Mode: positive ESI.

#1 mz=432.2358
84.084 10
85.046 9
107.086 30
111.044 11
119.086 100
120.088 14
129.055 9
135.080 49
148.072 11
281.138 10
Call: Composition C24H34NO6+; not identified further. tR 8.0 min.
Peak formulas, by exact mass: m/z 107.086 C8H11+; m/z 111.044 C6H7O2+; m/z 119.086 C9H11+; m/z 129.055 C6H9O3+; m/z 135.080 C9H11O+; m/z 281.138 C15H21O5+ loss of C9H13NO

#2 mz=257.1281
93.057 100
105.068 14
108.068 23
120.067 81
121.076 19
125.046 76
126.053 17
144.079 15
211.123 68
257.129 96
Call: Composition C15H17N2O2+; not identified further. Class: Carboxylic acids and derivatives. tR 4.7 min.
Peak formulas, by exact mass: m/z 93.057 C6H7N+•; m/z 108.068 C6H8N2+•; m/z 120.067 C7H8N2+•; m/z 121.076 C7H9N2+ loss of C8H8O2; m/z 125.046 C6H7NO2+•; m/z 211.123 C14H15N2+ loss of CH2O2; m/z 257.129 precursor

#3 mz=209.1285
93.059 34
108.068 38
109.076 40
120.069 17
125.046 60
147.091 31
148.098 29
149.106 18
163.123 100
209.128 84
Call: Composition C11H17N2O2+; not identified further. Class: Carboxylic acids and derivatives. tR 4.0 min.
Peak formulas, by exact mass: m/z 108.068 C6H8N2+•; m/z 109.076 C6H9N2+ loss of C5H8O2; m/z 125.046 C6H7NO2+•; m/z 147.091 C9H11N2+ loss of C2H6O2; m/z 148.098 C9H12N2+•; m/z 149.106 C9H13N2+ loss of C2H4O2; m/z 163.123 C10H15N2+ loss of CH2O2; m/z 209.128 precursor

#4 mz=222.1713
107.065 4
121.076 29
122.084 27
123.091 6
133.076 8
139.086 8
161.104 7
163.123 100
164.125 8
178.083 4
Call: Ion C11H20N5+, likely [M+H]+ of C11H19N5; structure open. tR 4.0 min.
Peak formulas, by exact mass: m/z 121.076 C7H9N2+ loss of C4H11N3; m/z 122.084 C7H10N2+•; m/z 123.091 C7H11N2+ loss of C4H9N3; m/z 133.076 C8H9N2+ loss of C3H11N3; m/z 163.123 C10H15N2+ loss of CH5N3

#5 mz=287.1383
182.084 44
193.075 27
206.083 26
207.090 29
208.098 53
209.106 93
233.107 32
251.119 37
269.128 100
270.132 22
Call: Ion C16H19N2O3+, likely [M+H]+ of C16H18N2O3; structure open. Class: Harmala alkaloids. tR 4.4 min.
Peak formulas, by exact mass: m/z 182.084 C12H10N2+•; m/z 193.075 C13H9N2+ loss of C3H10O3; m/z 206.083 C14H10N2+•; m/z 207.090 C14H11N2+ loss of C2H8O3; m/z 208.098 C11H14NO3+ loss of C5H5N; m/z 209.106 C14H13N2+ loss of C2H6O3; m/z 233.107 C16H13N2+ loss of 3 H2O; m/z 251.119 C16H15N2O+ loss of 2 H2O; m/z 269.128 C16H17N2O2+ loss of H2O
Possible structures for C16H18N2O3 [M+H]+ (probability): 7% 5-(9H-pyrido[3,4-b]indol-1-yl)pentane-1,2,5-triol, OCC(O)CCC(O)c1nccc2c1[nH]c1ccccc12 (in silico); 5% CC(C(O)CO)C(O)c1nccc2c1[nH]c1ccccc12 (in silico); 3% OCC(O)C(O)CCc1nccc2c1[nH]c1ccccc12 (in silico); 85% something else

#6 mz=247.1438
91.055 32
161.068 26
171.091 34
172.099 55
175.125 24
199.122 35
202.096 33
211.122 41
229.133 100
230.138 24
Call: Best ion formula, uncertain: C14H19N2O2+. tR 3.9 min.
Peak formulas, by exact mass: m/z 91.055 C7H7+ loss of C7H12N2O2; m/z 171.091 C11H11N2+ loss of C3H8O2; m/z 172.099 C11H12N2+•; m/z 199.122 C13H15N2+ loss of CH4O2; m/z 211.122 C14H15N2+ loss of 2 H2O; m/z 229.133 C14H17N2O+ loss of H2O

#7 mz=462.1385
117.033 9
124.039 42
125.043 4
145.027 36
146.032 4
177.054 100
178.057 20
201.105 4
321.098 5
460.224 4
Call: Ion C22H24NO10+, likely [M+H]+ of C22H23NO10; structure open. Class: Cinnamic acids and derivatives. tR 4.5 min.
Peak formulas, by exact mass: m/z 117.033 C8H5O+; m/z 124.039 C6H6NO2+; m/z 145.027 C9H5O2+; m/z 177.054 C10H9O3+; m/z 321.098 C16H17O7+ loss of C6H7NO3
Possible structures for C22H23NO10 [M+H]+ (probability): 10% COc1cc(C=CC(=O)OCC2OC(OC(=O)c3cccnc3)C(O)C(O)C2O)ccc1O (in silico); 6% COc1cc(C=CC(=O)OCC2OC([n+]3cccc(C(=O)[O-])c3)C(O)C(O)C2O)ccc1O (in silico); 84% something else

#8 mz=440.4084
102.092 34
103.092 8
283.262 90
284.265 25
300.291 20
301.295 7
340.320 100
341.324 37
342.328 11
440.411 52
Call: Ion C27H54NO3+, likely [M+H]+ of C27H53NO3; structure open. tR 9.4 min.
Peak formulas, by exact mass: m/z 102.092 C5H12NO+; m/z 283.262 C18H35O2+ loss of C9H19NO; m/z 300.291 C18H38NO2+ loss of C9H16O; m/z 340.320 C21H42NO2+ loss of C6H12O; m/z 440.411 precursor
Possible structures for C27H53NO3 [M+H]+ (probability): 21% CCCCCCCCCCCCCCCC(=O)OCCN1C(C)(C)CC(O)CC1(C)C (in silico); 79% something else

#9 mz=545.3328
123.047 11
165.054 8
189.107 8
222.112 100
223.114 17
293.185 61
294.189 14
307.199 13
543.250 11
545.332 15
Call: Ion C29H45N4O6+, likely [M+H]+ of C29H44N4O6; structure open. tR 4.0 min.
Peak formulas, by exact mass: m/z 165.054 C9H9O3+; m/z 222.112 C12H16NO3+; m/z 293.185 C16H25N2O3+; m/z 545.332 precursor
Possible structures for C29H44N4O6 [M+H]+ (probability): 4% NCCCN(CCCCCN(CCCN)C(=O)CCc1ccc(O)c(O)c1)C(=O)CCc1ccc(O)c(O)c1; 4% O=C(CCc1ccc(O)c(O)c1)NCCCCNCCCCNCCCNC(=O)CCc1ccc(O)c(O)c1 (in silico); 4% CN(CCCCNCCCNC(=O)CCc1ccc(O)c(O)c1)CCCNC(=O)CCc1ccc(O)c(O)c1 (in silico); 88% something else

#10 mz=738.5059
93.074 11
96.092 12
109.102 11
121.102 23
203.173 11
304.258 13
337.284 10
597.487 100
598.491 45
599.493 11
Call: Lipid: PE 36:5 (C41H72NO8P, [M+H]+). tR 12.6 min.
Peak formulas, by exact mass: m/z 109.102 C8H13+; m/z 121.102 C9H13+; m/z 337.284 C18H42O3P+; m/z 597.487 C39H65O4+ loss of C2H8NO4P

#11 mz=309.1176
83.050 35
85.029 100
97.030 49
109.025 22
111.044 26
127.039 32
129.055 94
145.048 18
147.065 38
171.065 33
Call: Composition C12H21O9+; not identified further. tR 5.8 min.
Peak formulas, by exact mass: m/z 83.050 C5H7O+; m/z 85.029 C4H5O2+; m/z 111.044 C6H7O2+ loss of C6H14O7; m/z 127.039 C6H7O3+ loss of C6H14O6; m/z 129.055 C6H9O3+ loss of C6H12O6; m/z 147.065 C6H11O4+ loss of C6H10O5; m/z 171.065 C8H11O4+ loss of C4H10O5

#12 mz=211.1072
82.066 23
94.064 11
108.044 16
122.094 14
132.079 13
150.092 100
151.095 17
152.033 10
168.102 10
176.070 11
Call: Ion C10H15N2O3+, likely [M+H]+ of C10H14N2O3; structure open. tR 4.3 min.
Peak formulas, by exact mass: m/z 82.066 C5H8N+ loss of C5H7NO3; m/z 94.064 C6H8N+ loss of C4H7NO3; m/z 108.044 C6H6NO+ loss of C4H9NO2; m/z 132.079 C9H10N+ loss of CH5NO3; m/z 150.092 C9H12NO+ loss of CH3NO2; m/z 152.033 C7H6NO3+ loss of C3H9N; m/z 168.102 C9H14NO2+ loss of HNCO; m/z 176.070 C10H10NO2+ loss of H2O + NH3

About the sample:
Species: Solanum tuberosum
Acquired on: maXis Impact
Study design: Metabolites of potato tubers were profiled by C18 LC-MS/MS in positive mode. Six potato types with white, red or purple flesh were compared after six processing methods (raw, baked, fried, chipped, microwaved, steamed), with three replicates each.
This injection: strain: Russet Burbank; flesh color: White; material: potato tuber; method: C18 reversed-phase, positive polarity, maXis Impact; treatment: Fries
Data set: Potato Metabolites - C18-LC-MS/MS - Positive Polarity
Keywords: Potato metabolites
Accession: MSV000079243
